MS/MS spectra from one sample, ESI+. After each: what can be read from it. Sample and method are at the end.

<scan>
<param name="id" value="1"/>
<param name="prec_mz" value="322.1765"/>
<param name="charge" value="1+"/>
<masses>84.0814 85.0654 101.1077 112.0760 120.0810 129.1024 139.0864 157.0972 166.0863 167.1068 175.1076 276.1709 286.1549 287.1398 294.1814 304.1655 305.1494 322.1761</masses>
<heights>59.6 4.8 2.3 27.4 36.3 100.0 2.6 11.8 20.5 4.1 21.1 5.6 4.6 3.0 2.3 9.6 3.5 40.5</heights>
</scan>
Ion C16H24N3O4+, likely [M+H]+ of C16H23N3O4; structure open. Eluted at 186 s.
Assigned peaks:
  84.0814 C5H10N+
  85.0654 C5H9O+
  112.0760 C6H10NO+
  120.0810 C8H10N+
  129.1024 C6H13N2O+
  157.0972 C7H13N2O2+
  166.0863 C9H12NO2+
  167.1068 C10H15O2+
  175.1076 C7H15N2O3+
  276.1709 C15H22N3O2+ (CH2O2 lost)
  286.1549 C16H20N3O2+ (2 H2O lost)
  304.1655 C16H22N3O3+ (H2O lost)
  322.1761 precursor
Ranked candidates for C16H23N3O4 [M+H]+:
  NCCCCC(NC=O)C(=O)NC(Cc1ccccc1)C(=O)O (in silico) 0.12
  not listed 0.88

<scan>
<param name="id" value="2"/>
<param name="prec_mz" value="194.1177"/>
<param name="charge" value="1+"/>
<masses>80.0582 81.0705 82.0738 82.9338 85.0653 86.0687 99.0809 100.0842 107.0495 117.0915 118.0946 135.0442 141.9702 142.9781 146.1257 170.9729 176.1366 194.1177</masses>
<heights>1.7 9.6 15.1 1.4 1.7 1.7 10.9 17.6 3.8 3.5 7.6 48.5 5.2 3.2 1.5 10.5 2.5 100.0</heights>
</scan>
Composition C11H16NO2+; not identified further. Eluted at 191 s.
Assigned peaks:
  81.0705 C6H9+
  99.0809 C6H11O+ (C5H5NO lost)
  107.0495 C7H7O+ (C4H9NO lost)
  117.0915 C6H13O2+ (C5H3N lost)
  135.0442 C8H7O2+ (C3H9N lost)
  194.1177 precursor

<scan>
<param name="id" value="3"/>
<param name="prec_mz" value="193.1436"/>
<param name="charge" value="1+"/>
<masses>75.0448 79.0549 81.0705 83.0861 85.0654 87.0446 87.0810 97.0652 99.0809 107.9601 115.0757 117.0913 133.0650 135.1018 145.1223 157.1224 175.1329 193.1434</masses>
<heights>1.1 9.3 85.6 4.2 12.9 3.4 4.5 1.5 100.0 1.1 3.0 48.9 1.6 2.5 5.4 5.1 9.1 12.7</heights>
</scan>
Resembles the [M+H]+ spectrum of 2,2'-(Oxydimethanediyl)bis(2-ethylpropane-1,3-diol) (CCC(CO)(CO)COCC(CC)(CO)CO, m/z 251.1853); the precursor differs by -C3H6O. That gives C9H20O4 ([M+H]+). The formula is firmer than the structure. Eluted at 194 s.
Assigned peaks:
  79.0549 C6H7+
  81.0705 C6H9+
  83.0861 C6H11+
  85.0654 C5H9O+
  87.0810 C5H11O+
  97.0652 C6H9O+ (C3H12O3 lost)
  99.0809 C6H11O+ (C3H10O3 lost)
  115.0757 C6H11O2+ (C3H10O2 lost)
  117.0913 C6H13O2+ (C3H8O2 lost)
  135.1018 C6H15O3+ (C3H6O lost)
  145.1223 C8H17O2+ (CH4O2 lost)
  175.1329 C9H19O3+ (H2O lost)
  193.1434 precursor

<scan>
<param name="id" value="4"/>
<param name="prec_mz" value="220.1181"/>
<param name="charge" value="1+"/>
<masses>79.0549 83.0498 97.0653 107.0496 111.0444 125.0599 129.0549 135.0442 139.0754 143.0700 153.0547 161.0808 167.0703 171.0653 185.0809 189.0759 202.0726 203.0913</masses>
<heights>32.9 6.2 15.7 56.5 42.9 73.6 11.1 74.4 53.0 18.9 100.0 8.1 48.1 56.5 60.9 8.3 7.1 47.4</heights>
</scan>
Ion C9H18NO5+, likely [M+NH4]+ of C9H14O5; structure open. Eluted at 196 s.
Assigned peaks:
  79.0549 C6H7+
  83.0498 C5H7O+
  97.0653 C6H9O+
  107.0496 C7H7O+
  111.0444 C6H7O2+
  125.0599 C7H9O2+ (C2H9NO3 lost)
  129.0549 C6H9O3+ (C3H9NO2 lost)
  135.0442 C8H7O2+ (CH11NO3 lost)
  139.0754 C8H11O2+ (CH7NO3 lost)
  143.0700 C7H11O3+ (C2H7NO2 lost)
  153.0547 C8H9O3+ (CH9NO2 lost)
  161.0808 C7H13O4+ (C2H5NO lost)
  167.0703 C9H11O3+ (2 H2O + NH3 lost)
  171.0653 C8H11O4+ (CH7NO lost)
  185.0809 C9H13O4+ (H2O + NH3 lost)
  189.0759 C8H13O5+ (CH5N lost)
  203.0913 C9H15O5+ (NH3 lost)

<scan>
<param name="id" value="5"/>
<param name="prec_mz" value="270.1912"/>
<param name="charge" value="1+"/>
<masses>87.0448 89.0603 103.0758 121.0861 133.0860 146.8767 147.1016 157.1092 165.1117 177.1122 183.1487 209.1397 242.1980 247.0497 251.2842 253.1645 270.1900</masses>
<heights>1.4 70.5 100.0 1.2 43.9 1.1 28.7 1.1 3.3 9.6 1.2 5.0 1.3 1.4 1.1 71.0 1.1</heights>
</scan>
2,5,8,11,14-Pentaoxahexadecan-16-ol, COCCOCCOCCOCCOCCO; C11H24O6, [M+NH4]+. No standard was run. Eluted at 197 s.
Assigned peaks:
  89.0603 C4H9O2+
  103.0758 C5H11O2+ (piece *CCOCCOC)
  133.0860 C6H13O3+
  147.1016 C7H15O3+ (piece *CCOCCOCCOC)
  177.1122 C8H17O4+ (C3H11NO2 lost)
  209.1397 C9H21O5+ (C2H7NO lost)
  253.1645 C11H25O6+ (NH3 lost)
  270.1900 precursor
Ranked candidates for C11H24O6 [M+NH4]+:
  2,5,8,11,14-Pentaoxahexadecan-16-ol, COCCOCCOCCOCCOCCO 0.95
  not listed 0.05

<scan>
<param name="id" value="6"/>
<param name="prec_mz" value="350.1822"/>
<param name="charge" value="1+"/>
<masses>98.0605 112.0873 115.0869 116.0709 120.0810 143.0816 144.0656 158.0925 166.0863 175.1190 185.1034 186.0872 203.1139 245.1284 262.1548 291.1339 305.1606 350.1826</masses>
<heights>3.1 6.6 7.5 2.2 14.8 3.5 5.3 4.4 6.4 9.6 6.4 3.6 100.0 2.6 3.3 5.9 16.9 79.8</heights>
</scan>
Ion C16H24N5O4+, likely [M+H]+ of C16H23N5O4; structure open. Likely class: Carboxylic acids and derivatives. Eluted at 198 s.
Assigned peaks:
  112.0873 C5H10N3+
  115.0869 C5H11N2O+
  120.0810 C8H10N+
  144.0656 C6H10NO3+
  158.0925 C6H12N3O2+
  166.0863 C9H12NO2+
  175.1190 C6H15N4O2+
  185.1034 C7H13N4O2+
  203.1139 C7H15N4O3+
  291.1339 C15H19N2O4+ (CH5N3 lost)
  350.1826 precursor
Ranked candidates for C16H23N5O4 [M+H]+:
  N=C(N)NCCCC(NC=O)C(=O)NC(Cc1ccccc1)C(=O)O (in silico) 0.17
  not listed 0.83

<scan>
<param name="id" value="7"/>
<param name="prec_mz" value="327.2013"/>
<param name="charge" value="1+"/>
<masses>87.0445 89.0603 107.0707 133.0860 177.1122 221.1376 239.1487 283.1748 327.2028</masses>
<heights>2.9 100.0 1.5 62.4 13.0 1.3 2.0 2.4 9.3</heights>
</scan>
Composition C14H31O8+; not identified further. Likely class: Organooxygen compounds. Eluted at 198 s.
Assigned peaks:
  89.0603 C4H9O2+
  133.0860 C6H13O3+
  177.1122 C8H17O4+
  327.2028 precursor

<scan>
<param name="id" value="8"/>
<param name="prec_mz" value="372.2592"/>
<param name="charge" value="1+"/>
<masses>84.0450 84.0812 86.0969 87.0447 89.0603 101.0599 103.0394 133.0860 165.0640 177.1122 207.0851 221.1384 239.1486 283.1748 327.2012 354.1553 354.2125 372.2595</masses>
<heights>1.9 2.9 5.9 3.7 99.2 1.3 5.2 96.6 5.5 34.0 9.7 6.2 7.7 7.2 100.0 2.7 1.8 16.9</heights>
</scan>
Ion C16H38NO8+, likely [M+NH4]+ of C16H34O8; structure open. Likely class: Organooxygen compounds. Eluted at 199 s.
Assigned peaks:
  89.0603 C4H9O2+
  103.0394 C4H7O3+
  133.0860 C6H13O3+
  177.1122 C8H17O4+
  327.2012 C14H31O8+ (C2H7N lost)
  372.2595 precursor
Ranked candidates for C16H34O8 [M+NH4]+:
  CCOCCOCCOCCOCCOCCOCCOCCO 0.20
  not listed 0.80

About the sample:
Sample origin: Pseudo-nitzschia antarctica
Mass spectrometer: Q Exactive
Preparation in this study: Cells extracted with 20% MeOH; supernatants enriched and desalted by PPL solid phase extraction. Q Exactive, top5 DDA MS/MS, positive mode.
Method: Q Exactive, positive mode, top5 DDA
Extract: 20% methanol
Material: cell extract
Study: Pseudonitzschia Cell Extracts 191228
